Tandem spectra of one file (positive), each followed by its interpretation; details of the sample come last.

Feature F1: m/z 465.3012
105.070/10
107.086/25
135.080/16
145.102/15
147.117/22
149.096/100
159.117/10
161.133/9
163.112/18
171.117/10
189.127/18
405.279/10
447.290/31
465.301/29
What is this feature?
Ion formula C30H41O4+; adduct and structure open. (p = 1.00). Eluted at 4.0 min.

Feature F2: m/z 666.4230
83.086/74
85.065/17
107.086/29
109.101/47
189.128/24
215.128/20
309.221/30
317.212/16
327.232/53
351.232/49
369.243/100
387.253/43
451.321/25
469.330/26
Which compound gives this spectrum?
Likely formula C36H56O10 ([M+NH4]+, ion C36H60NO10+). Class: Steroids and steroid derivatives. (p = 0.96). Eluted at 4.0 min.

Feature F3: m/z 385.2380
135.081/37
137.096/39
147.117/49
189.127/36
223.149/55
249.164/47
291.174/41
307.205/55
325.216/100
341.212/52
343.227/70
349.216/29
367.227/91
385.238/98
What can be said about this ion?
Ion formula C24H33O4+; adduct and structure open. Class: Steroids and steroid derivatives. (p = 1.00). Eluted at 4.0 min.

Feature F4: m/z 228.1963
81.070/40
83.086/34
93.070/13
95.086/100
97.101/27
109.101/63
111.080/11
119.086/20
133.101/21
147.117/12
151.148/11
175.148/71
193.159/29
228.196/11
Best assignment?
Ion formula C13H26NO2+; adduct and structure open. (p = 1.00). Eluted at 4.0 min.

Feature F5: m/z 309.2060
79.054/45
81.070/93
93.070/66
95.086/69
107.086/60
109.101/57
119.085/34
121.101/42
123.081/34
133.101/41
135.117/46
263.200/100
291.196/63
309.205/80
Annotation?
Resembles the [M+H-2H2O]+ spectrum of FA 18:2;O3 (m/z 293.2111); the precursor differs by +O. That gives C18H29O4+. Reads as an extra oxygen (hydroxylated or oxidized form). The formula is firmer than the structure. Eluted at 4.1 min.

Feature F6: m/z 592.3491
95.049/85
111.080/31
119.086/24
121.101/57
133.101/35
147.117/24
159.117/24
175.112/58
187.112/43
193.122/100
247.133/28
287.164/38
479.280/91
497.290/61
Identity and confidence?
Likely formula C32H46O9 ([M+NH4]+, ion C32H50NO9+). (p = 0.99). Eluted at 4.1 min.
Possible structures for C32H46O9 [M+NH4]+ (probability): Cucurbitacin A, CC(=O)OC(C)(C)C=CC(=O)C(C)(O)C1C(O)CC2(C)C3CC=C4C(CC(O)C(=O)C4(C)C)C3(CO)C(=O)CC12C, p=0.38; CC(=O)OC(C)(C)C=CC(=O)C(C)(O)C1C(O)CC2(C)C3C(O)C=C4C(CC(=O)C(O)C4(C)C)C3(C)C(=O)CC12C, p=0.17; CC(=O)OC(C)(C)C(O)CC(=O)C(C)(O)C1C(O)CC2(C)C3CC=C4C(C=C(O)C(=O)C4(C)C)C3(C)C(=O)CC12C, p=0.05; other, p=0.40

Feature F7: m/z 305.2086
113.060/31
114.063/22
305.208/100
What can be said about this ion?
No annotation. Eluted at 4.2 min.

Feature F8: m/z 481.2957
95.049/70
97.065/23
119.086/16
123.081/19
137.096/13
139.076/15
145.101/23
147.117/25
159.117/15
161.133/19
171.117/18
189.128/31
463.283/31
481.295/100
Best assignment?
Ion formula C30H41O5+; adduct and structure open. Class: Steroids and steroid derivatives. (p = 1.00). Eluted at 4.3 min.

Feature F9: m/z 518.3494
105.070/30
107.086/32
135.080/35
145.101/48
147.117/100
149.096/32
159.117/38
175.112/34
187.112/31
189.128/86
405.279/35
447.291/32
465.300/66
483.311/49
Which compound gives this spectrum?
Likely formula C30H44O6 ([M+NH4]+, ion C30H48NO6+). (p = 0.99). Eluted at 4.3 min.
Possible structures for C30H44O6 [M+NH4]+ (probability): CC(C)C=CC(=O)C(C)(O)C1C(O)CC2(C)C3CC=C4C(CC(O)C(=O)C4(C)C)C3(C)C(=O)CC12C, p=0.26; other, p=0.74

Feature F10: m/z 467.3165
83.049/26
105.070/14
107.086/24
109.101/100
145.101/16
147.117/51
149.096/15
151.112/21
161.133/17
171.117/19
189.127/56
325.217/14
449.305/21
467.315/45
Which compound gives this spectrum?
Ion formula C30H43O4+; adduct and structure open. Class: Steroids and steroid derivatives. (p = 1.00). Eluted at 4.3 min.

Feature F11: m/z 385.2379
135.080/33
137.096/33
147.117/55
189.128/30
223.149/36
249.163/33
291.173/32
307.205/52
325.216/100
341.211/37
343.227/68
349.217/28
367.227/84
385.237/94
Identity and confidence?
Ion formula C24H33O4+; adduct and structure open. (p = 1.00). Eluted at 4.3 min.

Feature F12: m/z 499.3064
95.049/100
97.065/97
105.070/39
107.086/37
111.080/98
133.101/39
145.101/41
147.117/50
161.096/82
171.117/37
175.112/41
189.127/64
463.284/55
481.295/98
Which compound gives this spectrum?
Ion formula C30H43O6+; adduct and structure open. (p = 1.00). Eluted at 4.3 min.

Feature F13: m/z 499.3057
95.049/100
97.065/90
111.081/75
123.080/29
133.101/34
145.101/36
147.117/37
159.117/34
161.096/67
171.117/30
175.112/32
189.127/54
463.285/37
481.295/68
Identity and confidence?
Ion formula C30H43O6+; adduct and structure open. Class: Steroids and steroid derivatives. (p = 1.00). Eluted at 4.4 min.

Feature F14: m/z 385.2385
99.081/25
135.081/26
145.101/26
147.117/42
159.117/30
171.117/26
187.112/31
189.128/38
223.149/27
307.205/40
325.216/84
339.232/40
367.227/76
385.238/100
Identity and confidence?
Ion formula probably C24H33O4+. (p = 0.79). Eluted at 4.4 min.

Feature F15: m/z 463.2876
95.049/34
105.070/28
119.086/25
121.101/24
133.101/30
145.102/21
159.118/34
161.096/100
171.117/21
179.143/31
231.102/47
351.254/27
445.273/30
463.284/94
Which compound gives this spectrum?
Ion formula C30H39O4+; adduct and structure open. (p = 0.90). Eluted at 4.5 min.

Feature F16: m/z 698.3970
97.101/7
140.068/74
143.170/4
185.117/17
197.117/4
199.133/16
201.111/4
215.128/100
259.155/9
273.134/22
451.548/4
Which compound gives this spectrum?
Unknown. Eluted at 4.5 min.

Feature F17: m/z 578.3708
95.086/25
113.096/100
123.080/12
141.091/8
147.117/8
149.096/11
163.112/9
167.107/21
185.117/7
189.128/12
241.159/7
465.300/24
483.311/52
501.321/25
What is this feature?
Level 2: Dihydrocucurbitacin b | C32H48O8 | [M+NH4]+ | CC(=O)OC(C)(C)CCC(=O)C(C)(O)C1C(O)CC2(C)C3CC=C4C(CC(O)C(=O)C4(C)C)C3(C)C(=O)CC12C. Eluted at 4.5 min.

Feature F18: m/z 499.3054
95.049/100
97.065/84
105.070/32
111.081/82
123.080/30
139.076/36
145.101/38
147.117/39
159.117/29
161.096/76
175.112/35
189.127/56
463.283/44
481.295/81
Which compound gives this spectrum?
Ion formula C30H43O6+; adduct and structure open. Class: Steroids and steroid derivatives. (p = 1.00). Eluted at 4.6 min.

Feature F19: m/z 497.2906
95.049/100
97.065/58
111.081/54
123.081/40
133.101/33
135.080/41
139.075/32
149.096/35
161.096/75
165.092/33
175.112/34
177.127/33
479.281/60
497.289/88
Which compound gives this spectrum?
Ion formula C30H41O6+; adduct and structure open. Class: Steroids and steroid derivatives. (p = 1.00). Eluted at 4.7 min.

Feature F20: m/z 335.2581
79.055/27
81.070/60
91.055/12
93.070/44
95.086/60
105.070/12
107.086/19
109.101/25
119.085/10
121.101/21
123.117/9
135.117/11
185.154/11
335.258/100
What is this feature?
Ion formula C21H35O3+; adduct and structure open. Possibly formed in the source. (p = 1.00). Eluted at 4.8 min.

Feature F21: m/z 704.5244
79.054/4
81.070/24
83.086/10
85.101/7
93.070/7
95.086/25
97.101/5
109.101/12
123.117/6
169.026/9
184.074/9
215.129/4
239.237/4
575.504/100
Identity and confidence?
Ion formula C38H75NO8P+; adduct and structure open. Class: Glycerophospholipids. (p = 1.00). Eluted at 4.9 min.

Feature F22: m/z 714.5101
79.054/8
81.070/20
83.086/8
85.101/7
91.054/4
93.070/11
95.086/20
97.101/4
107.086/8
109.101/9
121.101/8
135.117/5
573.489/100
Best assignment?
phosphatidylethanolamine; PE 34:3; C39H72NO8P; [M+H]+. Eluted at 4.9 min.

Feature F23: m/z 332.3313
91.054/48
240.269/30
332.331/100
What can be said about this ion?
[M]+ of C23H42N: Benzyl-dimethyl-tetradecylammonium, CCCCCCCCCCCCCC[N+](C)(C)Cc1ccccc1, or an isomer much like it. Class: Benzene and substituted derivatives. (p = 0.97). Eluted at 4.9 min.
Possible structures for C23H42N [M]+ (probability): Benzyl-dimethyl-tetradecylammonium, CCCCCCCCCCCCCC[N+](C)(C)Cc1ccccc1, p=0.97; other, p=0.03

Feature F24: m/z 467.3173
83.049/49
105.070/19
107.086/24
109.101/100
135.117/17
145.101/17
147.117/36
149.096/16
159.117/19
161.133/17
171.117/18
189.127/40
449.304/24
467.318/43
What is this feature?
Ion formula C30H43O4+; adduct and structure open. Class: Steroids and steroid derivatives. (p = 1.00). Eluted at 4.9 min.

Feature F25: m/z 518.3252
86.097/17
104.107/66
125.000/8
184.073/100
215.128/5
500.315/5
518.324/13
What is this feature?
lysophosphatidylcholine; LPC 18:3; C26H48NO7P; [M+H]+. Eluted at 4.9 min.

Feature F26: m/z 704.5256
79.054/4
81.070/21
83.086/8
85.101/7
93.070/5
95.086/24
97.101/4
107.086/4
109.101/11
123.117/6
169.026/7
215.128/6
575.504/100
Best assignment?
Ion formula C38H75NO8P+; adduct and structure open. Class: Glycerophospholipids. (p = 1.00). Eluted at 4.9 min.

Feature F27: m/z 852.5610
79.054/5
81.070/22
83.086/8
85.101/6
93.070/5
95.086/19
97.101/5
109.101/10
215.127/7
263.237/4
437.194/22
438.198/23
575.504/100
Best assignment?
Ion formula C43H83NO13P+; adduct and structure open. Class: Glycerophospholipids. (p = 0.99). Eluted at 5.0 min.

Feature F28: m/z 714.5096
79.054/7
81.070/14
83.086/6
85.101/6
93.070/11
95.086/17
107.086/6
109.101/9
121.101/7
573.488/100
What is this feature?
Level 3: PE 34:3 | C39H72NO8P | [M+H]+. Eluted at 5.0 min.

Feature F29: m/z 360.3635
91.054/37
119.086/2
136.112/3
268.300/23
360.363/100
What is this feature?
[M]+ of C25H46N: Cetalkonium, CCCCCCCCCCCCCCCC[N+](C)(C)Cc1ccccc1, or an isomer much like it. (p = 0.94). Eluted at 5.0 min.
Possible structures for C25H46N [M]+ (probability): Cetalkonium, CCCCCCCCCCCCCCCC[N+](C)(C)Cc1ccccc1, p=0.47; other, p=0.53

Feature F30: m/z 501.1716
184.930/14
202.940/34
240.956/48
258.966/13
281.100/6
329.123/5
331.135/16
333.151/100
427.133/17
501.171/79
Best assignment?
Unassigned. Eluted at 5.0 min.

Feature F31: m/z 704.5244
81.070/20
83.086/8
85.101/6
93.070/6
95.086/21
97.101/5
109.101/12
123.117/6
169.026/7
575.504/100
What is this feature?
Ion formula C38H75NO8P+; adduct and structure open. Class: Glycerophospholipids. (p = 1.00). Eluted at 5.0 min.

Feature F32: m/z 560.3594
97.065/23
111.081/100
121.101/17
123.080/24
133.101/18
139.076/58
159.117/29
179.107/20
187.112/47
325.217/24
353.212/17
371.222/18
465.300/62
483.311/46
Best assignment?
Likely formula C32H46O7 ([M+NH4]+, ion C32H50NO7+). (p = 0.99). Eluted at 5.0 min.
Possible structures for C32H46O7 [M+NH4]+ (probability): CC(=O)OC(C)(C)C=CC(=O)C(C)(O)C1C(O)CC2(C)C3CC=C4C(C=C(O)CC4(C)C)C3(C)C(=O)CC12C, p=0.21; CC(=O)OC(C)(C)C=CC(=O)C(C)(O)C1C(O)CC2(C)C3CC=C4C(C=C(O)C(=O)C4(C)C)C3(C)CCC12C, p=0.15; 16-deoxycucurbitacin B, CC(=O)OC(C)(C)C=CC(=O)C(C)(O)C1CCC2(C)C3CC=C4C(CC(O)C(=O)C4(C)C)C3(C)C(=O)CC12C, p=0.10; other, p=0.54

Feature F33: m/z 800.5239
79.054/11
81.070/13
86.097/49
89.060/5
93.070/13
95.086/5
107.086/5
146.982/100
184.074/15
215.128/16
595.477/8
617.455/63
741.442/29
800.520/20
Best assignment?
Likely formula C44H76NO8P ([M+Na]+, ion C44H76NNaO8P+). Class: Glycerophospholipids. (p = 0.94). Eluted at 5.1 min.

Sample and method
Organism or sample type: Cucumis melo
Instrument: Q Exactive
Study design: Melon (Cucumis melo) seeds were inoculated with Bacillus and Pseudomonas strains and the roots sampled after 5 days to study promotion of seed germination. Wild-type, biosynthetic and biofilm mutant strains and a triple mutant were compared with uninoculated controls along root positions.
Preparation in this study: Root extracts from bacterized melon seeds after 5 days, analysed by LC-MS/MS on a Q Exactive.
Run details: material: seed root; treatment: uninoculated control; setting: root position: inicio; time: 5 days
Study: Bacterized roots 3
Keywords: bacterial interactions
